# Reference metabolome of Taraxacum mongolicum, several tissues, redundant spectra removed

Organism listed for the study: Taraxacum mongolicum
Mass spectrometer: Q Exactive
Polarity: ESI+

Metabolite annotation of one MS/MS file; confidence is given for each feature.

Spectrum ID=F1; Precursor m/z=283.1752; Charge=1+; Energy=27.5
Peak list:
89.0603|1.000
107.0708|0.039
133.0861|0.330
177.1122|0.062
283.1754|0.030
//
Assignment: C12H26O7, seen as [M+H]+. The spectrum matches Hexaethylene glycol, OCCOCCOCCOCCOCCOCCO (MSI level 2).
Peak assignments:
- m/z 89.0603 C4H9O2+ from *CCOCCO
- m/z 133.0861 C6H13O3+ from *CCOCCOCCO
- m/z 177.1122 C8H17O4+ from *CCOCCOCCOCCO
- m/z 283.1754 C12H27O7+ (precursor)

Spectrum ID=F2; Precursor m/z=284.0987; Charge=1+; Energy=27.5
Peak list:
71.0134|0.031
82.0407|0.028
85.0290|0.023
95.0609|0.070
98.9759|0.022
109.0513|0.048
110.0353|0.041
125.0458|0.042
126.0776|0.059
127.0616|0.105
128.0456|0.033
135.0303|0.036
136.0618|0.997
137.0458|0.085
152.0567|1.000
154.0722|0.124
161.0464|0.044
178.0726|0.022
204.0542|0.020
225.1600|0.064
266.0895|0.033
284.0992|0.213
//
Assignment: Composition C10H14N5O5+; not identified further. (p = 0.99).
Peak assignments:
- m/z 95.0609 C5H7N2+ (C5H7N3O5 lost)
- m/z 109.0513 C4H5N4+ (C6H9NO5 lost)
- m/z 110.0353 C4H4N3O+ (C6H10N2O4 lost)
- m/z 125.0458 C4H5N4O+ (C6H9NO4 lost)
- m/z 127.0616 C4H7N4O+ (C6H7NO4 lost)
- m/z 136.0618 C5H6N5+ (C5H8O5 lost)
- m/z 137.0458 C5H5N4O+ (C5H9NO4 lost)
- m/z 152.0567 C5H6N5O+ (C5H8O4 lost)
- m/z 161.0464 C7H5N4O+ (C3H9NO4 lost)
- m/z 284.0992 C10H14N5O5+ (precursor)

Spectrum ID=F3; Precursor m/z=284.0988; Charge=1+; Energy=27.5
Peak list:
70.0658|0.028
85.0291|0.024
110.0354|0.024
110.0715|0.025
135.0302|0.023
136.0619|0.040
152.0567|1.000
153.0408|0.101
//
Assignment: [M+H]+ of Guanosine (C10H13N5O5); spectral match. n1(C2OC(CO)C(O)C2O)cnc2c(O)nc(=N)[nH]c21 Alternative with the same formula: Crotonoside (Nc1[nH]c(=O)nc2c1ncn2C1OC(CO)C(O)C1O). (Nucleosides, nucleotides, and analogues / Purine nucleosides).
Peak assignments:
- m/z 110.0354 C4H4N3O+ (C6H10N2O4 lost)
- m/z 135.0302 C5H3N4O+ (C5H11NO4 lost)
- m/z 152.0567 C5H6N5O+ (C5H8O4 lost)
- m/z 153.0408 C5H5N4O2+ (C5H9NO3 lost)

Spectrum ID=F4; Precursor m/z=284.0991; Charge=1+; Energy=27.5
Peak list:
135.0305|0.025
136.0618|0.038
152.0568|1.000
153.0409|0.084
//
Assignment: Ion C10H14N5O5+, likely [M+H]+ of C10H13N5O5; structure open. Likely class: Purine nucleosides. (p = 1.00).
Peak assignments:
- m/z 152.0568 C5H6N5O+ (C5H8O4 lost)
- m/z 153.0409 C5H5N4O2+ (C5H9NO3 lost)
Candidates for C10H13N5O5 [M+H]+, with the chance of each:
- Guanosine, Nc1nc2c(ncn2C2OC(CO)C(O)C2O)c(=O)[nH]1: 43%
- other: 57%

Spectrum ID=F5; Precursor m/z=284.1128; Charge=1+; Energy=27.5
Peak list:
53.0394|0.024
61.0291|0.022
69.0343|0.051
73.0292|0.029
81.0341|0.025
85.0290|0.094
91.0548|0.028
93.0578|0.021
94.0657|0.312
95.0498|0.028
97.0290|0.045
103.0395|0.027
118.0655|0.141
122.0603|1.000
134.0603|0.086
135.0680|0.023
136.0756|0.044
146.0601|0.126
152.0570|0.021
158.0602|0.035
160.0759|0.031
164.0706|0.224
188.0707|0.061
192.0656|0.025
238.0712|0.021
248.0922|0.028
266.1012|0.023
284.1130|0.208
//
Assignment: Ion C13H18NO6+, likely [M+H]+ of C13H17NO6; structure open. (p = 0.99).
Peak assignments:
- m/z 69.0343 C4H5O+
- m/z 85.0290 C4H5O2+ (C9H13NO4 lost)
- m/z 94.0657 C6H8N+ (C7H10O6 lost)
- m/z 97.0290 C5H5O2+ (C8H13NO4 lost)
- m/z 118.0655 C8H8N+ (C5H10O6 lost)
- m/z 122.0603 C7H8NO+ (C6H10O5 lost)
- m/z 134.0603 C8H8NO+ (C5H10O5 lost)
- m/z 136.0756 C8H10NO+ (C5H8O5 lost)
- m/z 146.0601 C9H8NO+ (C4H10O5 lost)
- m/z 164.0706 C9H10NO2+ (C4H8O4 lost)
- m/z 188.0707 C11H10NO2+ (C2H8O4 lost)
- m/z 284.1130 C13H18NO6+ (precursor)
Candidates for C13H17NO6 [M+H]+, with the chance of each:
- O=Cc1ccc(NC2OC(CO)C(O)C(O)C2O)cc1 (in silico): 14%
- O=CNc1cccc(C2OC(CO)C(O)C(O)C2O)c1: 6%
- other: 80%

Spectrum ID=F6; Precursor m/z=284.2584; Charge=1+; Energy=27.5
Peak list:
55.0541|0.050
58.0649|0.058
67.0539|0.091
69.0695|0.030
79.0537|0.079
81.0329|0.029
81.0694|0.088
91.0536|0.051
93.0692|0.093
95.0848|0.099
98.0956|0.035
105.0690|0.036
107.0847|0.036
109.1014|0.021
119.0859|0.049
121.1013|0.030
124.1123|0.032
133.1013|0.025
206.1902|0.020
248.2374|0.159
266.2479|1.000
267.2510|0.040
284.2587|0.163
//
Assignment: Ion C17H34NO2+, likely [M+H]+ of C17H33NO2; structure open. (p = 0.97).
Peak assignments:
- m/z 55.0541 C4H7+
- m/z 58.0649 C3H8N+
- m/z 67.0539 C5H7+
- m/z 79.0537 C6H7+
- m/z 81.0694 C6H9+
- m/z 91.0536 C7H7+ (C10H27NO2 lost)
- m/z 93.0692 C7H9+ (C10H25NO2 lost)
- m/z 95.0848 C7H11+ (C10H23NO2 lost)
- m/z 119.0859 C9H11+ (C8H23NO2 lost)
- m/z 248.2374 C17H30N+ (2 H2O lost)
- m/z 266.2479 C17H32NO+ (H2O lost)
- m/z 284.2587 C17H34NO2+ (precursor)

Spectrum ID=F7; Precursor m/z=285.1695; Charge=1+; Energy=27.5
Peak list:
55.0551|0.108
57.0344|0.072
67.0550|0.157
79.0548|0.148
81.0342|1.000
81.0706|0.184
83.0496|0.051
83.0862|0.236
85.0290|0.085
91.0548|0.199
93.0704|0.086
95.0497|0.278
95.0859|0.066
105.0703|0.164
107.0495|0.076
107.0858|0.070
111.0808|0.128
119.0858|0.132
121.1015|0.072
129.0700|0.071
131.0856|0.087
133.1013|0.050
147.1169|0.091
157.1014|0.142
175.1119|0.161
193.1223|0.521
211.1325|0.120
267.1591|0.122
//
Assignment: Ion C15H25O5+, likely [M+H]+ of C15H24O5; structure open. Likely class: Fatty Acyls. (p = 0.73).
Peak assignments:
- m/z 55.0551 C4H7+
- m/z 57.0344 C3H5O+
- m/z 67.0550 C5H7+
- m/z 79.0548 C6H7+
- m/z 81.0342 C5H5O+
- m/z 81.0706 C6H9+
- m/z 83.0496 C5H7O+
- m/z 83.0862 C6H11+
- m/z 85.0290 C4H5O2+
- m/z 91.0548 C7H7+ (C8H18O5 lost)
- m/z 93.0704 C7H9+ (C8H16O5 lost)
- m/z 95.0497 C6H7O+ (C9H18O4 lost)
- m/z 95.0859 C7H11+ (C8H14O5 lost)
- m/z 105.0703 C8H9+ (C7H16O5 lost)
- m/z 107.0495 C7H7O+ (C8H18O4 lost)
- m/z 107.0858 C8H11+ (C7H14O5 lost)
- m/z 111.0808 C7H11O+ (C8H14O4 lost)
- m/z 119.0858 C9H11+ (C6H14O5 lost)
- m/z 121.1015 C9H13+ (C6H12O5 lost)
- m/z 129.0700 C10H9+ (C5H16O5 lost)
- m/z 131.0856 C10H11+ (C5H14O5 lost)
- m/z 133.1013 C10H13+ (C5H12O5 lost)
- m/z 147.1169 C11H15+ (C4H10O5 lost)
- m/z 157.1014 C12H13+ (C3H12O5 lost)
- m/z 175.1119 C12H15O+ (C3H10O4 lost)
- m/z 193.1223 C12H17O2+ (C3H8O3 lost)
- m/z 211.1325 C12H19O3+ (C3H6O2 lost)
- m/z 267.1591 C15H23O4+ (H2O lost)
Candidates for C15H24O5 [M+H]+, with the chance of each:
- O=C(CCCCCCCc1ccco1)OCC(O)CO (in silico): 11%
- CCC=CCC1C(=O)CCC1CC(=O)OCC(O)CO: 10%
- other: 79%

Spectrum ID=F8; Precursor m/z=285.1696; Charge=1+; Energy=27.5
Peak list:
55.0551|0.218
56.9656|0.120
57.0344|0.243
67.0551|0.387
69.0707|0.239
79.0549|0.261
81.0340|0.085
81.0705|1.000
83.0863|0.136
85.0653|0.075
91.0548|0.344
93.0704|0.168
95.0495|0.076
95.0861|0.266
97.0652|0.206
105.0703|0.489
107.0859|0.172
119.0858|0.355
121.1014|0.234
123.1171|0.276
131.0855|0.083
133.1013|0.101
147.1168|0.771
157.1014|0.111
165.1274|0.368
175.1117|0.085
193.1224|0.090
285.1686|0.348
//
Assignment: Composition C15H25O5+; not identified further. (p = 0.99).
Peak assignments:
- m/z 55.0551 C4H7+
- m/z 57.0344 C3H5O+
- m/z 67.0551 C5H7+
- m/z 69.0707 C5H9+
- m/z 79.0549 C6H7+
- m/z 81.0340 C5H5O+
- m/z 81.0705 C6H9+
- m/z 83.0863 C6H11+
- m/z 85.0653 C5H9O+
- m/z 91.0548 C7H7+ (C8H18O5 lost)
- m/z 93.0704 C7H9+ (C8H16O5 lost)
- m/z 95.0495 C6H7O+ (C9H18O4 lost)
- m/z 95.0861 C7H11+ (C8H14O5 lost)
- m/z 97.0652 C6H9O+ (C9H16O4 lost)
- m/z 105.0703 C8H9+ (C7H16O5 lost)
- m/z 107.0859 C8H11+ (C7H14O5 lost)
- m/z 119.0858 C9H11+ (C6H14O5 lost)
- m/z 121.1014 C9H13+ (C6H12O5 lost)
- m/z 123.1171 C9H15+ (C6H10O5 lost)
- m/z 131.0855 C10H11+ (C5H14O5 lost)
- m/z 133.1013 C10H13+ (C5H12O5 lost)
- m/z 147.1168 C11H15+ (C4H10O5 lost)
- m/z 157.1014 C12H13+ (C3H12O5 lost)
- m/z 165.1274 C11H17O+ (C4H8O4 lost)
- m/z 175.1117 C12H15O+ (C3H10O4 lost)
- m/z 193.1224 C12H17O2+ (C3H8O3 lost)
- m/z 285.1686 C15H25O5+ (precursor)

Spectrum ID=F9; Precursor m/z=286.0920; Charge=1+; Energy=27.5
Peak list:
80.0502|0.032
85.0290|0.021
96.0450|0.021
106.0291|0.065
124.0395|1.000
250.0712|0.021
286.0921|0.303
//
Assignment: Ion C12H16NO7+, likely [M+H]+ of C12H15NO7; structure open. Likely class: Pyridines and derivatives. (p = 0.97).
Peak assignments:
- m/z 106.0291 C6H4NO+ (C6H12O6 lost)
- m/z 124.0395 C6H6NO2+ (C6H10O5 lost)
- m/z 286.0921 C12H16NO7+ (precursor)

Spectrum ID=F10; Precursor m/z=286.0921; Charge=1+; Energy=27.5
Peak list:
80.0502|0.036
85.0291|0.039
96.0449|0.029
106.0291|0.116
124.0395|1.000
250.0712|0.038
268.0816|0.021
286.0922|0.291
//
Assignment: Composition C12H16NO7+; not identified further. Likely class: Pyridines and derivatives. (p = 1.00).
Peak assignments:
- m/z 106.0291 C6H4NO+ (C6H12O6 lost)
- m/z 124.0395 C6H6NO2+ (C6H10O5 lost)
- m/z 286.0922 C12H16NO7+ (precursor)
Candidates, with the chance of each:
- Buchananine, O=C(OCC1OC(O)C(O)C(O)C1O)c1cccnc1 as [M+H]+: 25%
- O=CC(O)C(O)C(O)C(O)COC(=O)c1ccncc1 as [M+H]+: 6%
- O=CC(O)C(O)C(O)C(O)COC(=O)c1cccnc1 as [M+H]+: 5%
- N-Glucosylnicotinate, O=C(O)c1ccc[n+](C2OC(CO)C(O)C(O)C2O)c1 as [M]+: 3%
- other: 61%

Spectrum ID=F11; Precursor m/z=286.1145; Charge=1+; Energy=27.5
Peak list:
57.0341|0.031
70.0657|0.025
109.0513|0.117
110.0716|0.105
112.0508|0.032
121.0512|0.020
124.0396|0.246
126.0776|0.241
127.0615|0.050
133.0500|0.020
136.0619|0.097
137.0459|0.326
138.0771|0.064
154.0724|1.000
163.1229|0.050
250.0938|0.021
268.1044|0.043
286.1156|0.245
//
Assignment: Ion C10H16N5O5+, likely [M+H]+ of C10H15N5O5; structure open. (p = 0.98).
Peak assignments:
- m/z 109.0513 C4H5N4+ (C6H11NO5 lost)
- m/z 110.0716 C5H8N3+ (C5H8N2O5 lost)
- m/z 124.0396 C6H6NO2+ (C4H10N4O3 lost)
- m/z 127.0615 C4H7N4O+ (C6H9NO4 lost)
- m/z 136.0619 C5H6N5+ (C5H10O5 lost)
- m/z 137.0459 C5H5N4O+ (C5H11NO4 lost)
- m/z 154.0724 C5H8N5O+ (C5H8O4 lost)
- m/z 268.1044 C10H14N5O4+ (H2O lost)
- m/z 286.1156 C10H16N5O5+ (precursor)
Candidates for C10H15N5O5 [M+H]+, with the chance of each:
- Nc1ncnc(NC2OC(CO)C(O)C2O)c1NC=O: 4%
- Nc1ncnc2c1NC(O)N2C1OC(CO)C(O)C1O: 4%
- N=C1C2N=CN(C3OC(CO)C(O)C3O)C2N=CN1O: 3%
- other: 89%

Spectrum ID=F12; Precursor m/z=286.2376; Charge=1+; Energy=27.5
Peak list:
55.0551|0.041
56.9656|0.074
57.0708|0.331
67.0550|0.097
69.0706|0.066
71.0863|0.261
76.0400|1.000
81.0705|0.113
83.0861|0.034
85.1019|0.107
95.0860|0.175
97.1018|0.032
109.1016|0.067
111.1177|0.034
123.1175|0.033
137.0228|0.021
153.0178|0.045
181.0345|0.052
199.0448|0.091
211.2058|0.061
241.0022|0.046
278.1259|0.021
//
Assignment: [M+H]+ of C16H31NO3: Gly-C14:0, CCCCCCCCCCCCCC(=O)NCC(=O)O, or an isomer much like it. Likely class: Carboxylic acids and derivatives. (p = 0.98).
Peak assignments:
- m/z 55.0551 C4H7+
- m/z 57.0708 C4H9+
- m/z 67.0550 C5H7+
- m/z 69.0706 C5H9+
- m/z 71.0863 C5H11+
- m/z 76.0400 C2H6NO2+
- m/z 81.0705 C6H9+
- m/z 85.1019 C6H13+
- m/z 95.0860 C7H11+ (C9H21NO3 lost)
- m/z 109.1016 C8H13+ (C8H19NO3 lost)
- m/z 211.2058 C14H27O+ (C2H5NO2 lost)
Candidates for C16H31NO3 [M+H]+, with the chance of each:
- Gly-C14:0, CCCCCCCCCCCCCC(=O)NCC(=O)O: 98%
- other: 2%

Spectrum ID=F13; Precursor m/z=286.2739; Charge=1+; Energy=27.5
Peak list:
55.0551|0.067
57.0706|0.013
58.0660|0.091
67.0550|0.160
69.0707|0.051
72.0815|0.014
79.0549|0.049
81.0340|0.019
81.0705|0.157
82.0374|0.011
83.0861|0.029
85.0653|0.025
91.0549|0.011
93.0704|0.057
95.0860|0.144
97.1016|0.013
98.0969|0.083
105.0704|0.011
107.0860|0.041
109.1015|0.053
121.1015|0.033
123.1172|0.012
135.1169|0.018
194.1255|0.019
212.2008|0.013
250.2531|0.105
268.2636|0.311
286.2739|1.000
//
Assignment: Ion C17H36NO2+, likely [M+H]+ of C17H35NO2; structure open. (p = 0.90).
Peak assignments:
- m/z 55.0551 C4H7+
- m/z 57.0706 C4H9+
- m/z 58.0660 C3H8N+
- m/z 67.0550 C5H7+
- m/z 69.0707 C5H9+
- m/z 72.0815 C4H10N+
- m/z 79.0549 C6H7+
- m/z 81.0340 C5H5O+
- m/z 81.0705 C6H9+
- m/z 83.0861 C6H11+
- m/z 85.0653 C5H9O+
- m/z 93.0704 C7H9+ (C10H27NO2 lost)
- m/z 95.0860 C7H11+ (C10H25NO2 lost)
- m/z 97.1016 C7H13+ (C10H23NO2 lost)
- m/z 98.0969 C6H12N+ (C11H24O2 lost)
- m/z 107.0860 C8H11+ (C9H25NO2 lost)
- m/z 109.1015 C8H13+ (C9H23NO2 lost)
- m/z 121.1015 C9H13+ (C8H23NO2 lost)
- m/z 135.1169 C10H15+ (C7H21NO2 lost)
- m/z 212.2008 C13H26NO+ (C4H10O lost)
- m/z 250.2531 C17H32N+ (2 H2O lost)
- m/z 268.2636 C17H34NO+ (H2O lost)
- m/z 286.2739 C17H36NO2+ (precursor)

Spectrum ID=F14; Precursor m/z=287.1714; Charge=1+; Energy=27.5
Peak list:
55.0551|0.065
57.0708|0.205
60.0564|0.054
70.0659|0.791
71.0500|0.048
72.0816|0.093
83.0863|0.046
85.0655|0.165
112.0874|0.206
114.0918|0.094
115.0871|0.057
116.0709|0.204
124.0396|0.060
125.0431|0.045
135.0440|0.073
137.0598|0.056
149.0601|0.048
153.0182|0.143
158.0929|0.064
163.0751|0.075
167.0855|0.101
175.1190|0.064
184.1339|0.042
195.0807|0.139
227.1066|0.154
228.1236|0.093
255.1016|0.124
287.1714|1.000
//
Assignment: Ion C12H23N4O4+, likely [M+H]+ of C12H22N4O4; structure open. Likely class: Carboxylic acids and derivatives. (p = 0.92).
Peak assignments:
- m/z 55.0551 C4H7+
- m/z 57.0708 C4H9+
- m/z 70.0659 C4H8N+
- m/z 71.0500 C4H7O+
- m/z 72.0816 C4H10N+
- m/z 83.0863 C6H11+
- m/z 85.0655 C5H9O+
- m/z 112.0874 C5H10N3+ (C7H13NO4 lost)
- m/z 114.0918 C6H12NO+ (C6H11N3O3 lost)
- m/z 115.0871 C5H11N2O+ (C7H12N2O3 lost)
- m/z 116.0709 C5H10NO2+ (C7H13N3O2 lost)
- m/z 124.0396 C6H6NO2+ (C6H17N3O2 lost)
- m/z 135.0440 C8H7O2+ (C4H16N4O2 lost)
- m/z 137.0598 C8H9O2+ (C4H14N4O2 lost)
- m/z 149.0601 C9H9O2+ (C3H14N4O2 lost)
- m/z 153.0182 C7H5O4+ (C5H18N4 lost)
- m/z 158.0929 C6H12N3O2+ (C6H11NO2 lost)
- m/z 163.0751 C10H11O2+ (C2H12N4O2 lost)
- m/z 175.1190 C6H15N4O2+ (C6H8O2 lost)
- m/z 184.1339 C10H18NO2+ (C2H5N3O2 lost)
- m/z 228.1236 C11H18NO4+ (CH5N3 lost)
- m/z 287.1714 C12H23N4O4+ (precursor)

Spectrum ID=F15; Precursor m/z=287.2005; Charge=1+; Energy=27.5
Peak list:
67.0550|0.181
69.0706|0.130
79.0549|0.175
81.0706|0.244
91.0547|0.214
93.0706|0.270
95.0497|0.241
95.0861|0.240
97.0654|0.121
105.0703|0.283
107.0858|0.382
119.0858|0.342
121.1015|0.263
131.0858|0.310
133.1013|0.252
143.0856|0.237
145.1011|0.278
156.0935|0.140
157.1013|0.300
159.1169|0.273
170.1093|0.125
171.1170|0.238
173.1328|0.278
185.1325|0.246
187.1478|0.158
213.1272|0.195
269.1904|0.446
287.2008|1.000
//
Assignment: Composition C19H27O2+; not identified further. (p = 1.00).
Peak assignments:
- m/z 67.0550 C5H7+
- m/z 69.0706 C5H9+
- m/z 79.0549 C6H7+
- m/z 81.0706 C6H9+
- m/z 91.0547 C7H7+ (C12H20O2 lost)
- m/z 93.0706 C7H9+ (C12H18O2 lost)
- m/z 95.0497 C6H7O+ (C13H20O lost)
- m/z 95.0861 C7H11+ (C12H16O2 lost)
- m/z 97.0654 C6H9O+ (C13H18O lost)
- m/z 105.0703 C8H9+ (C11H18O2 lost)
- m/z 107.0858 C8H11+ (C11H16O2 lost)
- m/z 119.0858 C9H11+ (C10H16O2 lost)
- m/z 121.1015 C9H13+ (C10H14O2 lost)
- m/z 131.0858 C10H11+ (C9H16O2 lost)
- m/z 133.1013 C10H13+ (C9H14O2 lost)
- m/z 143.0856 C11H11+ (C8H16O2 lost)
- m/z 145.1011 C11H13+ (C8H14O2 lost)
- m/z 156.0935 C12H12+•
- m/z 157.1013 C12H13+ (C7H14O2 lost)
- m/z 159.1169 C12H15+ (C7H12O2 lost)
- m/z 170.1093 C13H14+•
- m/z 171.1170 C13H15+ (C6H12O2 lost)
- m/z 173.1328 C13H17+ (C6H10O2 lost)
- m/z 185.1325 C14H17+ (C5H10O2 lost)
- m/z 187.1478 C14H19+ (C5H8O2 lost)
- m/z 213.1272 C15H17O+ (C4H10O lost)
- m/z 269.1904 C19H25O+ (H2O lost)
- m/z 287.2008 C19H27O2+ (precursor)

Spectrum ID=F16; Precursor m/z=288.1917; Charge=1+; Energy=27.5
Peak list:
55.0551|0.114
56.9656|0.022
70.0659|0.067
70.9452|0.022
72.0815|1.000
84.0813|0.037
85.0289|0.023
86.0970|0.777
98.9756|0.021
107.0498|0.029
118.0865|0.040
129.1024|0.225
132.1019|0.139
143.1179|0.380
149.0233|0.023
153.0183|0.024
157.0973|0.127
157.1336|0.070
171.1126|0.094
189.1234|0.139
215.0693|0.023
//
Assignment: Ion C13H26N3O4+, likely [M+H]+ of C13H25N3O4; structure open. Likely class: Polypeptides. (p = 0.98).
Peak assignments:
- m/z 55.0551 C4H7+
- m/z 70.0659 C4H8N+
- m/z 72.0815 C4H10N+
- m/z 86.0970 C5H12N+
- m/z 118.0865 C5H12NO2+ (C8H14N2O2 lost)
- m/z 129.1024 C6H13N2O+ (C7H13NO3 lost)
- m/z 132.1019 C6H14NO2+ (C7H12N2O2 lost)
- m/z 143.1179 C7H15N2O+ (C6H11NO3 lost)
- m/z 157.0973 C7H13N2O2+ (C6H13NO2 lost)
- m/z 157.1336 C8H17N2O+ (C5H9NO3 lost)
- m/z 171.1126 C8H15N2O2+ (C5H11NO2 lost)
- m/z 189.1234 C8H17N2O3+ (C5H9NO lost)
Candidates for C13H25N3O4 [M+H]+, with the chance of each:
- Val-Gly-Ile, CCC(C)C(NC(=O)CNC(=O)C(N)C(C)C)C(=O)O: 36%
- Val-Gly-Leu, CC(C)CC(NC(=O)CNC(=O)C(N)C(C)C)C(=O)O: 9%
- other: 55%

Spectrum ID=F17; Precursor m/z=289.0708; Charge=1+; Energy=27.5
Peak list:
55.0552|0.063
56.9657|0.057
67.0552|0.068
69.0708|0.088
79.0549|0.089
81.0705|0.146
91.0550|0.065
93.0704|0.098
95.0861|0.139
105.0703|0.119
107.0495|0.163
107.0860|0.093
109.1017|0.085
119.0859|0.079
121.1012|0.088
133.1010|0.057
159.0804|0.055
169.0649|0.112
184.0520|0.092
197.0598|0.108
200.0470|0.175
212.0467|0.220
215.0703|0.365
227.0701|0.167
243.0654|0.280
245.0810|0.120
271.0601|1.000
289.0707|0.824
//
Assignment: Ion C15H13O6+, likely [M+H]+ of C15H12O6; structure open. (p = 0.92).
Peak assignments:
- m/z 55.0552 C4H7+
- m/z 67.0552 C5H7+
- m/z 79.0549 C6H7+
- m/z 91.0550 C7H7+ (C8H6O6 lost)
- m/z 93.0704 C7H9+ (C8H4O6 lost)
- m/z 105.0703 C8H9+ (C7H4O6 lost)
- m/z 107.0495 C7H7O+ (C8H6O5 lost)
- m/z 159.0804 C11H11O+ (C4H2O5 lost)
- m/z 169.0649 C12H9O+ (C3H4O5 lost)
- m/z 197.0598 C13H9O2+ (C2H4O4 lost)
- m/z 200.0470 C12H8O3+•
- m/z 212.0467 C13H8O3+•
- m/z 215.0703 C13H11O3+ (C2H2O3 lost)
- m/z 227.0701 C14H11O3+ (CH2O3 lost)
- m/z 243.0654 C14H11O4+ (CH2O2 lost)
- m/z 245.0810 C14H13O4+ (CO2 lost)
- m/z 271.0601 C15H11O5+ (H2O lost)
- m/z 289.0707 C15H13O6+ (precursor)
Candidates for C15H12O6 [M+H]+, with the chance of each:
- Alterlactone, COc1cc(O)c2c(c1)-c1cc(O)c(O)cc1COC2=O: 18%
- agnestin A, CC1=Cc2oc3cccc(O)c3c(=O)c2C(C(=O)O)C1O: 12%
- COc1cc(O)c2c(c1)C1(C=C(O)C(=O)C=C1C)OC2=O: 4%
- Dehydroaltenusin, COc1cc(O)c2c(c1)C1=CC(=O)C(O)=CC1(C)OC2=O: 3%
- other: 63%

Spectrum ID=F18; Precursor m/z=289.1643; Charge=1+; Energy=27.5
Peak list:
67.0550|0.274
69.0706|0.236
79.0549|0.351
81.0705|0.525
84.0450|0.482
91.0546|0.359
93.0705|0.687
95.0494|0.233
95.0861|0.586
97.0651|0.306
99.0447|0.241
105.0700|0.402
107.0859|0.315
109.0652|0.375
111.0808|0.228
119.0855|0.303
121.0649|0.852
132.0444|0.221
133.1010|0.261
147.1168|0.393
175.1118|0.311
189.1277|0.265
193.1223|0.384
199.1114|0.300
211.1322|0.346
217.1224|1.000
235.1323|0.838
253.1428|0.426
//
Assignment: Ion C14H25O6+, likely [M+H]+ of C14H24O6; structure open. (p = 0.96).
Peak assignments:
- m/z 67.0550 C5H7+
- m/z 69.0706 C5H9+
- m/z 79.0549 C6H7+
- m/z 81.0705 C6H9+
- m/z 91.0546 C7H7+ (C7H18O6 lost)
- m/z 93.0705 C7H9+ (C7H16O6 lost)
- m/z 95.0494 C6H7O+ (C8H18O5 lost)
- m/z 95.0861 C7H11+ (C7H14O6 lost)
- m/z 97.0651 C6H9O+ (C8H16O5 lost)
- m/z 99.0447 C5H7O2+ (C9H18O4 lost)
- m/z 105.0700 C8H9+ (C6H16O6 lost)
- m/z 107.0859 C8H11+ (C6H14O6 lost)
- m/z 109.0652 C7H9O+ (C7H16O5 lost)
- m/z 111.0808 C7H11O+ (C7H14O5 lost)
- m/z 119.0855 C9H11+ (C5H14O6 lost)
- m/z 121.0649 C8H9O+ (C6H16O5 lost)
- m/z 133.1010 C10H13+ (C4H12O6 lost)
- m/z 147.1168 C11H15+ (C3H10O6 lost)
- m/z 175.1118 C12H15O+ (C2H10O5 lost)
- m/z 189.1277 C13H17O+ (CH8O5 lost)
- m/z 193.1223 C12H17O2+ (C2H8O4 lost)
- m/z 199.1114 C14H15O+ (H10O5 lost)
- m/z 217.1224 C14H17O2+ (H8O4 lost)
Candidates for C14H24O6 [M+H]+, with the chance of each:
- 3,10-dihydroxy-4,9-dimethyldodec-6-enedioic acid, CC(CC=CCC(C)C(O)CC(=O)O)C(O)CC(=O)O: 30%
- other: 70%

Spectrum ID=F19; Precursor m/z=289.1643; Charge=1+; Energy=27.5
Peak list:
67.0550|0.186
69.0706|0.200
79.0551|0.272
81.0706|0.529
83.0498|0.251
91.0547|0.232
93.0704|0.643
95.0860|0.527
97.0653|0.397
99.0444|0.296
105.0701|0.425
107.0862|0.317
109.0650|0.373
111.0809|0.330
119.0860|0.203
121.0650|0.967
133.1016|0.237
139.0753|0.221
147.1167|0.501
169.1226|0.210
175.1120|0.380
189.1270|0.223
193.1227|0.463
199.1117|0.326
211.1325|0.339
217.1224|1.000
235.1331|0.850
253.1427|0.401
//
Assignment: Ion C14H25O6+, likely [M+H]+ of C14H24O6; structure open. (p = 0.98).
Peak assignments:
- m/z 67.0550 C5H7+
- m/z 69.0706 C5H9+
- m/z 79.0551 C6H7+
- m/z 81.0706 C6H9+
- m/z 83.0498 C5H7O+
- m/z 91.0547 C7H7+ (C7H18O6 lost)
- m/z 93.0704 C7H9+ (C7H16O6 lost)
- m/z 95.0860 C7H11+ (C7H14O6 lost)
- m/z 97.0653 C6H9O+ (C8H16O5 lost)
- m/z 99.0444 C5H7O2+ (C9H18O4 lost)
- m/z 105.0701 C8H9+ (C6H16O6 lost)
- m/z 107.0862 C8H11+ (C6H14O6 lost)
- m/z 109.0650 C7H9O+ (C7H16O5 lost)
- m/z 111.0809 C7H11O+ (C7H14O5 lost)
- m/z 119.0860 C9H11+ (C5H14O6 lost)
- m/z 121.0650 C8H9O+ (C6H16O5 lost)
- m/z 133.1016 C10H13+ (C4H12O6 lost)
- m/z 139.0753 C8H11O2+ (C6H14O4 lost)
- m/z 147.1167 C11H15+ (C3H10O6 lost)
- m/z 169.1226 C10H17O2+ (C4H8O4 lost)
- m/z 175.1120 C12H15O+ (C2H10O5 lost)
- m/z 189.1270 C13H17O+ (CH8O5 lost)
- m/z 193.1227 C12H17O2+ (C2H8O4 lost)
- m/z 199.1117 C14H15O+ (H10O5 lost)
- m/z 211.1325 C12H19O3+ (C2H6O3 lost)
- m/z 217.1224 C14H17O2+ (H8O4 lost)
- m/z 235.1331 C14H19O3+ (3 H2O lost)
Candidates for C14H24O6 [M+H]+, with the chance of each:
- 3,10-dihydroxy-4,9-dimethyldodec-6-enedioic acid, CC(CC=CCC(C)C(O)CC(=O)O)C(O)CC(=O)O: 30%
- other: 70%

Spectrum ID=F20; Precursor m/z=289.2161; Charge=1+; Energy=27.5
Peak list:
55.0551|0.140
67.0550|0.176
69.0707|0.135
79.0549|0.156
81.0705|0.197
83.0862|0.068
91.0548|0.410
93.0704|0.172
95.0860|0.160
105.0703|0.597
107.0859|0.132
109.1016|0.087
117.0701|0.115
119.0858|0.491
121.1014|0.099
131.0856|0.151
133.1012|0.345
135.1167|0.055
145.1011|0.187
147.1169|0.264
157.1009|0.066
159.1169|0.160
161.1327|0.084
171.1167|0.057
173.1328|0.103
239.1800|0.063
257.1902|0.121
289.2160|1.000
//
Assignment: Composition C19H29O2+; not identified further. (p = 1.00).
Peak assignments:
- m/z 55.0551 C4H7+
- m/z 67.0550 C5H7+
- m/z 69.0707 C5H9+
- m/z 79.0549 C6H7+
- m/z 81.0705 C6H9+
- m/z 83.0862 C6H11+
- m/z 91.0548 C7H7+ (C12H22O2 lost)
- m/z 93.0704 C7H9+ (C12H20O2 lost)
- m/z 95.0860 C7H11+ (C12H18O2 lost)
- m/z 105.0703 C8H9+ (C11H20O2 lost)
- m/z 107.0859 C8H11+ (C11H18O2 lost)
- m/z 109.1016 C8H13+ (C11H16O2 lost)
- m/z 117.0701 C9H9+ (C10H20O2 lost)
- m/z 119.0858 C9H11+ (C10H18O2 lost)
- m/z 121.1014 C9H13+ (C10H16O2 lost)
- m/z 131.0856 C10H11+ (C9H18O2 lost)
- m/z 133.1012 C10H13+ (C9H16O2 lost)
- m/z 135.1167 C10H15+ (C9H14O2 lost)
- m/z 145.1011 C11H13+ (C8H16O2 lost)
- m/z 147.1169 C11H15+ (C8H14O2 lost)
- m/z 157.1009 C12H13+ (C7H16O2 lost)
- m/z 159.1169 C12H15+ (C7H14O2 lost)
- m/z 161.1327 C12H17+ (C7H12O2 lost)
- m/z 171.1167 C13H15+ (C6H14O2 lost)
- m/z 173.1328 C13H17+ (C6H12O2 lost)
- m/z 239.1800 C18H23+ (CH6O2 lost)
- m/z 257.1902 C18H25O+ (CH4O lost)
- m/z 289.2160 C19H29O2+ (precursor)

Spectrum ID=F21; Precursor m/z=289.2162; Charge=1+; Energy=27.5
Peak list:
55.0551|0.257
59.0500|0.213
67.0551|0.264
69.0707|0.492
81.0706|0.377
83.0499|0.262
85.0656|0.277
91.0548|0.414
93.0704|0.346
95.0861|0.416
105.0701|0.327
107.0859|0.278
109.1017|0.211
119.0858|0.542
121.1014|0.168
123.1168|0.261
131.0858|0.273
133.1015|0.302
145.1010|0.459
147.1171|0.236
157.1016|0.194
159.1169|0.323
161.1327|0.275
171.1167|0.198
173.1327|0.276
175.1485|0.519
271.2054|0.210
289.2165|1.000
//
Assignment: Composition C19H29O2+; not identified further. (p = 1.00).
Peak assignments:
- m/z 55.0551 C4H7+
- m/z 59.0500 C3H7O+
- m/z 67.0551 C5H7+
- m/z 69.0707 C5H9+
- m/z 81.0706 C6H9+
- m/z 83.0499 C5H7O+
- m/z 85.0656 C5H9O+
- m/z 91.0548 C7H7+ (C12H22O2 lost)
- m/z 93.0704 C7H9+ (C12H20O2 lost)
- m/z 95.0861 C7H11+ (C12H18O2 lost)
- m/z 105.0701 C8H9+ (C11H20O2 lost)
- m/z 107.0859 C8H11+ (C11H18O2 lost)
- m/z 109.1017 C8H13+ (C11H16O2 lost)
- m/z 119.0858 C9H11+ (C10H18O2 lost)
- m/z 121.1014 C9H13+ (C10H16O2 lost)
- m/z 123.1168 C9H15+ (C10H14O2 lost)
- m/z 131.0858 C10H11+ (C9H18O2 lost)
- m/z 133.1015 C10H13+ (C9H16O2 lost)
- m/z 145.1010 C11H13+ (C8H16O2 lost)
- m/z 147.1171 C11H15+ (C8H14O2 lost)
- m/z 157.1016 C12H13+ (C7H16O2 lost)
- m/z 159.1169 C12H15+ (C7H14O2 lost)
- m/z 161.1327 C12H17+ (C7H12O2 lost)
- m/z 171.1167 C13H15+ (C6H14O2 lost)
- m/z 173.1327 C13H17+ (C6H12O2 lost)
- m/z 175.1485 C13H19+ (C6H10O2 lost)
- m/z 271.2054 C19H27O+ (H2O lost)
- m/z 289.2165 C19H29O2+ (precursor)
Candidates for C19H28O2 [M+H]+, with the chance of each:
- CC(C=CC1=C(C)CCCC1(C)C)=CC=CC(C)C(=O)O: 9%
- CC(C=O)=CC=CC1C(C)C=CC2CC(C)C(O)C(C)C21: 3%
- other: 88%

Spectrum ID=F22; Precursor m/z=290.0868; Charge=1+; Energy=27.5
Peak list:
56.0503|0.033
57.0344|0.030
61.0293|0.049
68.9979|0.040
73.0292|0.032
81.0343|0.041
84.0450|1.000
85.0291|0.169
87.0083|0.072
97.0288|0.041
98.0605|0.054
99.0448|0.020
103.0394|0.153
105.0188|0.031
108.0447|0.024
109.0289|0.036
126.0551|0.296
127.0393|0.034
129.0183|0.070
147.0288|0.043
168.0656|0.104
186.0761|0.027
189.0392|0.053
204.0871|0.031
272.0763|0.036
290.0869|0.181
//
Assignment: Composition C11H16NO8+; not identified further. (p = 0.98).
Peak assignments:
- m/z 61.0293 C2H5O2+
- m/z 68.9979 C3HO2+
- m/z 81.0343 C5H5O+
- m/z 84.0450 C4H6NO+
- m/z 85.0291 C4H5O2+
- m/z 87.0083 C3H3O3+
- m/z 97.0288 C5H5O2+ (C6H11NO6 lost)
- m/z 98.0605 C5H8NO+ (C6H8O7 lost)
- m/z 103.0394 C4H7O3+ (C7H9NO5 lost)
- m/z 126.0551 C6H8NO2+ (C5H8O6 lost)
- m/z 129.0183 C5H5O4+ (C6H11NO4 lost)
- m/z 147.0288 C5H7O5+ (C6H9NO3 lost)
- m/z 168.0656 C8H10NO3+ (C3H6O5 lost)
- m/z 189.0392 C7H9O6+ (C4H7NO2 lost)
- m/z 290.0869 C11H16NO8+ (precursor)
